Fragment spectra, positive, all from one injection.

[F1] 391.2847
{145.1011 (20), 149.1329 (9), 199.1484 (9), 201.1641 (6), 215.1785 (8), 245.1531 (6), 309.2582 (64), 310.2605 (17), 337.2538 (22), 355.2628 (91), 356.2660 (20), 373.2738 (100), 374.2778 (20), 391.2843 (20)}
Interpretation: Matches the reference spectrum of 12-Ketolithocholic acid. Formula C24H38O4, ion [M+H]+, structure CC12CCC(O)CC1CCC1C2CC(=O)C2(C)C(C(C)CCC(=O)O)CCC12. Eluted at 302 s.
Peak assignments: 145.1011 = C11H13+ | 149.1329 = C11H17+ | 199.1484 = C15H19+ | 201.1641 = C15H21+ | 245.1531 = C16H21O2+ | 309.2582 = C23H33+ | 337.2538 = C24H33O+ | 355.2628 = C24H35O2+ | 373.2738 = C24H37O3+ | 391.2843 = C24H39O4+ (precursor)

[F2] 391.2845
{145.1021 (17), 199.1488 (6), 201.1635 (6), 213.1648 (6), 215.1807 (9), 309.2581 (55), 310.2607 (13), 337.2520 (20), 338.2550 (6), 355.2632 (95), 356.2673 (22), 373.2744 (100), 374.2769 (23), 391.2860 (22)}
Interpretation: Level 2: 12-Ketolithocholic acid | C24H38O4 | [M+H]+ | C12CC(=O)C3(C)C(C(C)CCC(=O)O)CCC3C1CCC1CC(O)CCC12C. (Lipids and lipid-like molecules / Steroids and steroid derivatives). Eluted at 303 s.
Peak assignments: 145.1021 = C11H13+ | 199.1488 = C15H19+ | 201.1635 = C15H21+ | 213.1648 = C16H21+ | 309.2581 = C23H33+ | 337.2520 = C24H33O+ | 355.2632 = C24H35O2+ | 373.2744 = C24H37O3+ | 391.2860 = C24H39O4+ (precursor)

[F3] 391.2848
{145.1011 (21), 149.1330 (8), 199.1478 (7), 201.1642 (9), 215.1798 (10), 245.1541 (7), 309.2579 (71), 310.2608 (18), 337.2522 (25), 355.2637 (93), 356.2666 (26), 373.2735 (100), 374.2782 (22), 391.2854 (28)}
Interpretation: C24H38O4, seen as [M+H]+. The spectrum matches 12-Ketolithocholic acid, C1CC2(C)C(CCC3C2CC(=O)C2(C)C(C(C)CCC(=O)O)CCC32)CC1O (MSI level 2). Compound class: Steroids and steroid derivatives. Eluted at 304 s.
Peak assignments: 145.1011 = C11H13+ | 149.1330 = C11H17+ | 199.1478 = C15H19+ | 201.1642 = C15H21+ | 215.1798 = C16H23+ | 245.1541 = C16H21O2+ | 309.2579 = C23H33+ | 337.2522 = C24H33O+ | 355.2637 = C24H35O2+ | 373.2735 = C24H37O3+ | 391.2854 = C24H39O4+ (precursor)

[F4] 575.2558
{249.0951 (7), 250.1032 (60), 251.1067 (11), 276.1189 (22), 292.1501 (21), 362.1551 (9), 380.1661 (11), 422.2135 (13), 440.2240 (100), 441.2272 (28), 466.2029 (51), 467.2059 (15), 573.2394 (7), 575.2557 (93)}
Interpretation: Ion formula C33H36FN2O6+; adduct and structure open. Likely class: Pyrroles. Eluted at 306 s.
Peak assignments: 250.1032 = C17H13FN+ | 276.1189 = C19H15FN+ | 292.1501 = C20H19FN+ | 575.2557 = C33H36FN2O6+ (precursor)

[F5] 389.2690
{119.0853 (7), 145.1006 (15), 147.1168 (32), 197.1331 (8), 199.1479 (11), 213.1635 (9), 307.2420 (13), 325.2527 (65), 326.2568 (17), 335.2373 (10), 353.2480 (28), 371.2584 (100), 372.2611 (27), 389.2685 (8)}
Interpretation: Ion formula C24H37O4+; adduct and structure open. Likely class: Steroids and steroid derivatives. Eluted at 306 s.
Peak assignments: 119.0853 = C9H11+ | 145.1006 = C11H13+ | 147.1168 = C11H15+ | 197.1331 = C15H17+ | 199.1479 = C15H19+ | 213.1635 = C16H21+ | 307.2420 = C23H31+ | 325.2527 = C23H33O+ | 335.2373 = C24H31O+ | 353.2480 = C24H33O2+ | 371.2584 = C24H35O3+ | 389.2685 = C24H37O4+ (precursor)

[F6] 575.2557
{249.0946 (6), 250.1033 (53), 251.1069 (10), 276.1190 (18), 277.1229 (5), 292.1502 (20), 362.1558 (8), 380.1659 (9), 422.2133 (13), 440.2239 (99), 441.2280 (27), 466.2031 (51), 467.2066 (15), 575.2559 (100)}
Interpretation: Ion formula C33H36FN2O6+; adduct and structure open. Likely class: Pyrroles. Eluted at 306 s.
Peak assignments: 250.1033 = C17H13FN+ | 276.1190 = C19H15FN+ | 292.1502 = C20H19FN+ | 362.1558 = C23H21FNO2+ | 575.2559 = C33H36FN2O6+ (precursor)

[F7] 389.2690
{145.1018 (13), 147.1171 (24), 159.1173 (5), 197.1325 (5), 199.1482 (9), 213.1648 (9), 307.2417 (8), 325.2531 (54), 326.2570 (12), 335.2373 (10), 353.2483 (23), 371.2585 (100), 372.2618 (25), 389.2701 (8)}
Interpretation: Ion formula C24H37O4+; adduct and structure open. Likely class: Steroids and steroid derivatives. Eluted at 307 s.
Peak assignments: 145.1018 = C11H13+ | 147.1171 = C11H15+ | 159.1173 = C12H15+ | 197.1325 = C15H17+ | 199.1482 = C15H19+ | 213.1648 = C16H21+ | 307.2417 = C23H31+ | 325.2531 = C23H33O+ | 335.2373 = C24H31O+ | 353.2483 = C24H33O2+ | 371.2585 = C24H35O3+ | 389.2701 = C24H37O4+ (precursor)

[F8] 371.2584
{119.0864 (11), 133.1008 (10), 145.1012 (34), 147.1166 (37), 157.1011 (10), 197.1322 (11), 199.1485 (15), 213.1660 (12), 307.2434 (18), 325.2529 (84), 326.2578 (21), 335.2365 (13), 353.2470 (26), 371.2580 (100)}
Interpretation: Ion formula C24H35O3+; adduct and structure open. Likely class: Steroids and steroid derivatives. May be an in-source fragment. Eluted at 307 s.
Peak assignments: 119.0864 = C9H11+ | 133.1008 = C10H13+ | 145.1012 = C11H13+ | 147.1166 = C11H15+ | 157.1011 = C12H13+ | 197.1322 = C15H17+ | 199.1485 = C15H19+ | 307.2434 = C23H31+ | 325.2529 = C23H33O+ | 335.2365 = C24H31O+ | 353.2470 = C24H33O2+ | 371.2580 = C24H35O3+ (precursor)

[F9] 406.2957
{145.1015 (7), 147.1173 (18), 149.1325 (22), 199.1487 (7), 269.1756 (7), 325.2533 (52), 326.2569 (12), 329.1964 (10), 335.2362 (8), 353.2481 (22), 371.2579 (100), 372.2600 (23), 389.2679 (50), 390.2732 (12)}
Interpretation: Ion formula C24H40NO4+; adduct and structure open. Likely class: Steroids and steroid derivatives. Eluted at 307 s.
Peak assignments: 145.1015 = C11H13+ | 147.1173 = C11H15+ | 149.1325 = C11H17+ | 199.1487 = C15H19+ | 269.1756 = C15H25O4+ | 325.2533 = C23H33O+ | 335.2362 = C24H31O+ | 353.2481 = C24H33O2+ | 371.2579 = C24H35O3+ | 389.2679 = C24H37O4+

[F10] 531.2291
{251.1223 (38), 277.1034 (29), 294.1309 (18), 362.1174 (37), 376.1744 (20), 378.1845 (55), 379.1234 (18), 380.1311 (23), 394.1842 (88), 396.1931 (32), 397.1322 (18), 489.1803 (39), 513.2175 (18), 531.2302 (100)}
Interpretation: Level 4: C24H28F2N8O4 | [M+H]+. Eluted at 308 s.
Peak assignments: 362.1174 = C15H14F2N7O2+ | 376.1744 = C16H22N7O4+ | 489.1803 = C21H23F2N8O4+ | 513.2175 = C24H27F2N8O3+ | 531.2302 = C24H29F2N8O4+ (precursor)

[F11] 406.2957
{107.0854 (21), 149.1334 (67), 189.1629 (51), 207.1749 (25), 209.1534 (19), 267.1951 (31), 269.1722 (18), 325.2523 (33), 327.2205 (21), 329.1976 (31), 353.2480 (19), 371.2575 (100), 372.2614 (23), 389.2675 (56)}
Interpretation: Ion formula C24H40NO4+; adduct and structure open. Likely class: Steroids and steroid derivatives. Eluted at 308 s.
Peak assignments: 107.0854 = C8H11+ | 149.1334 = C11H17+ | 207.1749 = C14H23O+ | 209.1534 = C13H21O2+ | 267.1951 = C16H27O3+ | 325.2523 = C23H33O+ | 327.2205 = C21H29NO2+• | 353.2480 = C24H33O2+ | 371.2575 = C24H35O3+

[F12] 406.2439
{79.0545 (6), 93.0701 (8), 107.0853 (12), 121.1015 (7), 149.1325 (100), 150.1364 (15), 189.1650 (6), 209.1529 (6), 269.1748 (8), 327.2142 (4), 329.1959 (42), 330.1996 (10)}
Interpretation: C19H36NO8+; most likely C19H32O8 as [M+NH4]+. No structure assigned. Likely class: Carboxylic acids and derivatives. Eluted at 312 s.
Peak assignments: 79.0545 = C6H7+ | 93.0701 = C7H9+ | 107.0853 = C8H11+ | 121.1015 = C9H13+ | 149.1325 = C11H17+ | 209.1529 = C13H21O2+ | 269.1748 = C15H25O4+ | 329.1959 = C17H29O6+

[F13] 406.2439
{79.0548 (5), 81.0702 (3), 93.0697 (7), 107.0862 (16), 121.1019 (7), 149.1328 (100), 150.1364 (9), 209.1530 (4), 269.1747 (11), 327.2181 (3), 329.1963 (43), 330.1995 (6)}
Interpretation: C19H36NO8+; most likely C19H32O8 as [M+NH4]+. No structure assigned. Likely class: Carboxylic acids and derivatives. Eluted at 313 s.
Peak assignments: 79.0548 = C6H7+ | 93.0697 = C7H9+ | 107.0862 = C8H11+ | 121.1019 = C9H13+ | 149.1328 = C11H17+ | 269.1747 = C15H25O4+ | 329.1963 = C17H29O6+

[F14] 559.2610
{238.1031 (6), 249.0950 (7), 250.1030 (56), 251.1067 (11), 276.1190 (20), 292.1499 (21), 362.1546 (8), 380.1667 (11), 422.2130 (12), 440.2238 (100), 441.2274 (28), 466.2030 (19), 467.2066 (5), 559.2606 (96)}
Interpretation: Ion formula C33H36FN2O5+; adduct and structure open. Likely class: Pyrroles. Eluted at 313 s.
Peak assignments: 238.1031 = C16H13FN+ | 250.1030 = C17H13FN+ | 276.1190 = C19H15FN+ | 292.1499 = C20H19FN+ | 380.1667 = C23H23FNO3+ | 559.2606 = C33H36FN2O5+ (precursor)

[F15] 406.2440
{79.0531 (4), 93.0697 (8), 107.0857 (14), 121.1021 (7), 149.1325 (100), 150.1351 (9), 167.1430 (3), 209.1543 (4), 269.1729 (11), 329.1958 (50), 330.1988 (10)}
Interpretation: C19H36NO8+; most likely C19H32O8 as [M+NH4]+. No structure assigned. Likely class: Carboxylic acids and derivatives. Eluted at 313 s.
Peak assignments: 93.0697 = C7H9+ | 107.0857 = C8H11+ | 121.1021 = C9H13+ | 149.1325 = C11H17+ | 209.1543 = C13H21O2+ | 329.1958 = C17H29O6+

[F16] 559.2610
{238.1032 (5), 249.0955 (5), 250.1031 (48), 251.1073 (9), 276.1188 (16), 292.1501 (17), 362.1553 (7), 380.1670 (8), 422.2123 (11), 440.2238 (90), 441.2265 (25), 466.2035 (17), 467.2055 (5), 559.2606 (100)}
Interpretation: Ion formula C33H36FN2O5+; adduct and structure open. Eluted at 315 s.
Peak assignments: 238.1032 = C16H13FN+ | 250.1031 = C17H13FN+ | 276.1188 = C19H15FN+ | 292.1501 = C20H19FN+ | 380.1670 = C23H23FNO3+ | 559.2606 = C33H36FN2O5+ (precursor)

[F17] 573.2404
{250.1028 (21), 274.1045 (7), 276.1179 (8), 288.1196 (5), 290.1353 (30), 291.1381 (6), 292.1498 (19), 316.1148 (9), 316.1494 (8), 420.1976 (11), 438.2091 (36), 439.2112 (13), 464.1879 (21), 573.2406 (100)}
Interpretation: C33H34FN2O6+; most likely C33H33FN2O6 as [M+H]+. No structure assigned. Eluted at 315 s.
Peak assignments: 250.1028 = C17H13FN+ | 276.1179 = C19H15FN+ | 288.1196 = C20H15FN+ | 290.1353 = C20H17FN+ | 292.1498 = C20H19FN+ | 316.1494 = C22H19FN+ | 438.2091 = C26H29FNO4+ | 573.2406 = C33H34FN2O6+ (precursor)

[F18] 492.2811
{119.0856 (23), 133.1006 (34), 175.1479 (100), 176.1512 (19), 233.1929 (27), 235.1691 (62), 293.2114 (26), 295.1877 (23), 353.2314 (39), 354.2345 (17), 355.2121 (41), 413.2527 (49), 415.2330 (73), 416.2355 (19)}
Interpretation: C23H42NO10+; most likely C23H38O10 as [M+NH4]+. No structure assigned. Likely class: Carboxylic acids and derivatives. Eluted at 318 s.
Peak assignments: 119.0856 = C9H11+ | 133.1006 = C10H13+ | 175.1479 = C13H19+ | 235.1691 = C15H23O2+ | 293.2114 = C18H29O3+ | 353.2314 = C20H33O5+ | 355.2121 = C19H31O6+ | 413.2527 = C22H37O7+ | 415.2330 = C21H35O8+

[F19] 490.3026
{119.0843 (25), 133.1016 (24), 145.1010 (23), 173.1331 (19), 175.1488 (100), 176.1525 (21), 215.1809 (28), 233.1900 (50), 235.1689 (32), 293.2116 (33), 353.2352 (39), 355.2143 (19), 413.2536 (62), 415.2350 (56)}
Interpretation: Ion formula C24H44NO9+; adduct and structure open. Eluted at 319 s.
Peak assignments: 133.1016 = C10H13+ | 145.1010 = C11H13+ | 173.1331 = C13H17+ | 175.1488 = C13H19+ | 233.1900 = C16H25O+ | 235.1689 = C15H23O2+ | 293.2116 = C18H29O3+ | 353.2352 = C23H31NO2+• | 355.2143 = C22H29NO3+• | 413.2536 = C22H37O7+

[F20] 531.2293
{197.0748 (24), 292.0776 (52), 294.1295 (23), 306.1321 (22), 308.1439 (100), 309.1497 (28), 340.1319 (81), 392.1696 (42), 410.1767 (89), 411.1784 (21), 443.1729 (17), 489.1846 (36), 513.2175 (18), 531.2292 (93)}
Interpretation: Formula C24H28F2N8O4 ([M+H]+), rings plus double bonds: 14. No structure assigned. Eluted at 321 s.
Peak assignments: 340.1319 = C16H15FN7O+ | 392.1696 = C22H20F2N5+ | 443.1729 = C23H20FN8O+ | 513.2175 = C24H27F2N8O3+ | 531.2292 = C24H29F2N8O4+ (precursor)

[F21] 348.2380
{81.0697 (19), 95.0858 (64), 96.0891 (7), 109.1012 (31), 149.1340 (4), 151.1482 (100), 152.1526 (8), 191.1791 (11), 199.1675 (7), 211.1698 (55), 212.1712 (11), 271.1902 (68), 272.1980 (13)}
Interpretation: C17H34NO6+; most likely C17H30O6 as [M+NH4]+. No structure assigned. Likely class: Carboxylic acids and derivatives. Eluted at 331 s.
Possible structures for C17H30O6 [M+NH4]+ (probability): (3,7-diacetyloxy-2,8-dimethylnonan-5-yl) acetate, CC(=O)OC(CC(OC(C)=O)C(C)C)CC(OC(C)=O)C(C)C, p=13% | CCCCCCCCC(OC(C)=O)C(COC(C)=O)OC(C)=O (in silico), p=11% | other, p=76%
Peak assignments: 81.0697 = C6H9+ | 95.0858 = C7H11+ | 109.1012 = C8H13+ | 151.1482 = C11H19+ | 191.1791 = C14H23+ | 211.1698 = C13H23O2+ | 271.1902 = C15H27O4+

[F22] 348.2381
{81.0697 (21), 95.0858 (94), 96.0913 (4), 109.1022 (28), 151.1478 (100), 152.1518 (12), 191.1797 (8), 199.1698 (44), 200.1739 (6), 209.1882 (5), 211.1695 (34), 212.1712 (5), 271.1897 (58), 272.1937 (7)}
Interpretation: C17H34NO6+; most likely C17H30O6 as [M+NH4]+. No structure assigned. Eluted at 332 s.
Possible structures for C17H30O6 [M+NH4]+ (probability): CCCCCCCCC(OC(C)=O)C(COC(C)=O)OC(C)=O (in silico), p=15% | 2,2-bis(acetyloxymethyl)nonyl acetate, CCCCCCCC(COC(C)=O)(COC(C)=O)COC(C)=O, p=9% | (3,7-diacetyloxy-2,8-dimethylnonan-5-yl) acetate, CC(=O)OC(CC(OC(C)=O)C(C)C)CC(OC(C)=O)C(C)C, p=5% | other, p=71%
Peak assignments: 81.0697 = C6H9+ | 95.0858 = C7H11+ | 109.1022 = C8H13+ | 151.1478 = C11H19+ | 191.1797 = C14H23+ | 199.1698 = C12H23O2+ | 211.1695 = C13H23O2+

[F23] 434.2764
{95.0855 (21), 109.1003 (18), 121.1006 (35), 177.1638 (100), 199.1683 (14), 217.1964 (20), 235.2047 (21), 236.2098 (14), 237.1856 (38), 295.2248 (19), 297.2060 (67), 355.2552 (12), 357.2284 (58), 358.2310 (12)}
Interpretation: C21H40NO8+; most likely C21H36O8 as [M+NH4]+. No structure assigned. Likely class: Carboxylic acids and derivatives. Eluted at 338 s.
Possible structures for C21H36O8 [M+NH4]+ (probability): [7-acetyloxy-4,4-bis(3-acetyloxypropyl)heptyl] acetate, CC(=O)OCCCC(CCCOC(C)=O)(CCCOC(C)=O)CCCOC(C)=O, p=7% | [(2S,3S,4R)-2,3,4-triacetyloxytridecyl] acetate, CCCCCCCCCC(OC(C)=O)C(OC(C)=O)C(COC(C)=O)OC(C)=O, p=5% | other, p=88%
Peak assignments: 95.0855 = C7H11+ | 121.1006 = C9H13+ | 177.1638 = C13H21+ | 237.1856 = C15H25O2+ | 297.2060 = C17H29O4+ | 357.2284 = C19H33O6+

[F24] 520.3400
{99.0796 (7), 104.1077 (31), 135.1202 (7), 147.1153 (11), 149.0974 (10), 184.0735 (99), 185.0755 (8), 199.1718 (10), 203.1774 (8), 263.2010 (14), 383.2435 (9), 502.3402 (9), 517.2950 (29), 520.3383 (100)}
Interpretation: Level 3: LPC 18:2 | C26H50NO7P | [M+H]+. Eluted at 338 s.
Peak assignments: 104.1077 = C5H14NO+ | 184.0735 = C5H15NO4P+ | 263.2010 = C17H27O2+ | 520.3383 = C26H51NO7P+ (precursor)

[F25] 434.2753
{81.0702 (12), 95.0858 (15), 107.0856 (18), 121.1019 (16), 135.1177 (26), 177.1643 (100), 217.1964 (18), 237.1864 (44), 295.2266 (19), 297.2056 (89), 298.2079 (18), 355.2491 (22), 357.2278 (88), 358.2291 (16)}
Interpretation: C21H40NO8+; most likely C21H36O8 as [M+NH4]+. No structure assigned. Likely class: Carboxylic acids and derivatives. Eluted at 339 s.
Possible structures for C21H36O8 [M+NH4]+ (probability): [7-acetyloxy-4,4-bis(3-acetyloxypropyl)heptyl] acetate, CC(=O)OCCCC(CCCOC(C)=O)(CCCOC(C)=O)CCCOC(C)=O, p=8% | [(2S,3S,4R)-2,3,4-triacetyloxytridecyl] acetate, CCCCCCCCCC(OC(C)=O)C(OC(C)=O)C(COC(C)=O)OC(C)=O, p=5% | other, p=87%
Peak assignments: 81.0702 = C6H9+ | 95.0858 = C7H11+ | 107.0856 = C8H11+ | 121.1019 = C9H13+ | 135.1177 = C10H15+ | 177.1643 = C13H21+ | 295.2266 = C18H31O3+ | 297.2056 = C17H29O4+ | 355.2491 = C20H35O5+ | 357.2278 = C19H33O6+

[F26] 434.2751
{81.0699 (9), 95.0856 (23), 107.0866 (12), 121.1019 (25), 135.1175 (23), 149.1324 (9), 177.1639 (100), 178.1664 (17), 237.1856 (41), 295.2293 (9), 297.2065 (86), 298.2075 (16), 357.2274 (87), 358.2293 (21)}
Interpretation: C21H40NO8+; most likely C21H36O8 as [M+NH4]+. No structure assigned. Likely class: Carboxylic acids and derivatives. Eluted at 340 s.
Possible structures for C21H36O8 [M+NH4]+ (probability): [7-acetyloxy-4,4-bis(3-acetyloxypropyl)heptyl] acetate, CC(=O)OCCCC(CCCOC(C)=O)(CCCOC(C)=O)CCCOC(C)=O, p=8% | [(2S,3S,4R)-2,3,4-triacetyloxytridecyl] acetate, CCCCCCCCCC(OC(C)=O)C(OC(C)=O)C(COC(C)=O)OC(C)=O, p=5% | other, p=87%
Peak assignments: 81.0699 = C6H9+ | 95.0856 = C7H11+ | 107.0866 = C8H11+ | 121.1019 = C9H13+ | 135.1175 = C10H15+ | 149.1324 = C11H17+ | 177.1639 = C13H21+ | 237.1856 = C15H25O2+ | 297.2065 = C17H29O4+ | 357.2274 = C19H33O6+

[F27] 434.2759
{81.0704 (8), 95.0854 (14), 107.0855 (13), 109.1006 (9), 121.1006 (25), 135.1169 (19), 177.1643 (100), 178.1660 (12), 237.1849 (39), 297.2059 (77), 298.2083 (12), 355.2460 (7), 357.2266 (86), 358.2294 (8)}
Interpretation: C21H40NO8+; most likely C21H36O8 as [M+NH4]+. No structure assigned. Likely class: Carboxylic acids and derivatives. Eluted at 341 s.
Possible structures for C21H36O8 [M+NH4]+ (probability): [7-acetyloxy-4,4-bis(3-acetyloxypropyl)heptyl] acetate, CC(=O)OCCCC(CCCOC(C)=O)(CCCOC(C)=O)CCCOC(C)=O, p=8% | [(2S,3S,4R)-2,3,4-triacetyloxytridecyl] acetate, CCCCCCCCCC(OC(C)=O)C(OC(C)=O)C(COC(C)=O)OC(C)=O, p=5% | other, p=87%
Peak assignments: 81.0704 = C6H9+ | 95.0854 = C7H11+ | 107.0855 = C8H11+ | 109.1006 = C8H13+ | 121.1006 = C9H13+ | 135.1169 = C10H15+ | 177.1643 = C13H21+ | 237.1849 = C15H25O2+ | 297.2059 = C17H29O4+ | 357.2266 = C19H33O6+

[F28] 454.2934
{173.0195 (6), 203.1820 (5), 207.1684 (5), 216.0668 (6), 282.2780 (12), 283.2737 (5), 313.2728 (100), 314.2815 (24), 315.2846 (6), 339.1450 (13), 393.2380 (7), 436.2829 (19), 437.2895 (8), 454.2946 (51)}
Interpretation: LPE 16:0, C21H44NO7P, [M+H]+; lysophosphatidylethanolamine by its class-specific fragments. Eluted at 343 s.
Peak assignments: 436.2829 = C21H43NO6P+ | 454.2946 = C21H45NO7P+ (precursor)

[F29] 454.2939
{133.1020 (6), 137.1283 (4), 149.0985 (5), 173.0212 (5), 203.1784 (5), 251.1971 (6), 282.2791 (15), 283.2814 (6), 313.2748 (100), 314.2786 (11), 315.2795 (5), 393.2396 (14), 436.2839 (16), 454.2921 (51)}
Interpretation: Fragments are those of a lysophosphatidylethanolamine. Mass fits LPE 16:0, C21H44NO7P, as [M+H]+. Branching and the place of the chain on the backbone are not determined. Eluted at 344 s.
Peak assignments: 133.1020 = C10H13+ | 173.0212 = C3H10O6P+ | 282.2791 = C18H36NO+ | 313.2748 = C19H37O3+ | 393.2396 = C19H38O6P+ | 436.2839 = C21H43NO6P+ | 454.2921 = C21H45NO7P+ (precursor)

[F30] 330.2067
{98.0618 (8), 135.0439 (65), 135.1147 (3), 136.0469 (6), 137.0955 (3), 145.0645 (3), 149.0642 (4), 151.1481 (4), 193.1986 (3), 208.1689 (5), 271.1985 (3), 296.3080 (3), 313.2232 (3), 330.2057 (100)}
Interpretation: Ion formula C20H28NO3+; adduct and structure open. Likely class: Benzodioxoles. Eluted at 346 s.
Peak assignments: 135.0439 = C8H7O2+ | 137.0955 = C9H13O+ | 145.0645 = C10H9O+ | 151.1481 = C11H19+ | 208.1689 = C13H22NO+ | 330.2057 = C20H28NO3+ (precursor)

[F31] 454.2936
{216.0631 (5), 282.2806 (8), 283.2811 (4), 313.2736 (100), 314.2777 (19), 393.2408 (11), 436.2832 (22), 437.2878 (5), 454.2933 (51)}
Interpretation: Lipid: LPE 16:0 (C21H44NO7P, [M+H]+). Eluted at 347 s.
Peak assignments: 216.0631 = C5H15NO6P+ | 313.2736 = C19H37O3+ | 393.2408 = C19H38O6P+ | 436.2832 = C21H43NO6P+ | 454.2933 = C21H45NO7P+ (precursor)

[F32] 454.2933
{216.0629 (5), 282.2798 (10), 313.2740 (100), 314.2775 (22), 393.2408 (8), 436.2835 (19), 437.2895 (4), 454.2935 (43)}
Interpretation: Level 3: LPE 16:0 | C21H44NO7P | [M+H]+. Eluted at 347 s.
Peak assignments: 216.0629 = C5H15NO6P+ | 282.2798 = C18H36NO+ | 313.2740 = C19H37O3+ | 393.2408 = C19H38O6P+ | 436.2835 = C21H43NO6P+ | 454.2935 = C21H45NO7P+ (precursor)

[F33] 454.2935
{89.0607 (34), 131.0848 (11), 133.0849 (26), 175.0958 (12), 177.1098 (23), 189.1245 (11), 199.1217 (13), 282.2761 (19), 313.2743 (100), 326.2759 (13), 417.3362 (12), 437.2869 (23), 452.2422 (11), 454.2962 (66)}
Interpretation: Lipid: LPE 16:0 (C21H44NO7P, [M+H]+). Branching and the place of the chain on the backbone are not determined. Eluted at 349 s.
Peak assignments: 89.0607 = C4H9O2+ | 131.0848 = C10H11+ | 175.0958 = C8H15O4+ | 313.2743 = C19H37O3+ | 454.2962 = C21H45NO7P+ (precursor)

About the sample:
Organism: Homo sapiens
Mass spectrometer: maXis impact HD
Preparation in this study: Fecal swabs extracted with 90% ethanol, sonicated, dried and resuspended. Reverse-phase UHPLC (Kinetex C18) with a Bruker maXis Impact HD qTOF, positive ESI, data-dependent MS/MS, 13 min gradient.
Material: stool (fecal swab)
Extract: 90% ethanol-water
Method: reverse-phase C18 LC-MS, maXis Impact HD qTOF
Dataset: American Gut Phase 1 - Metabolomics
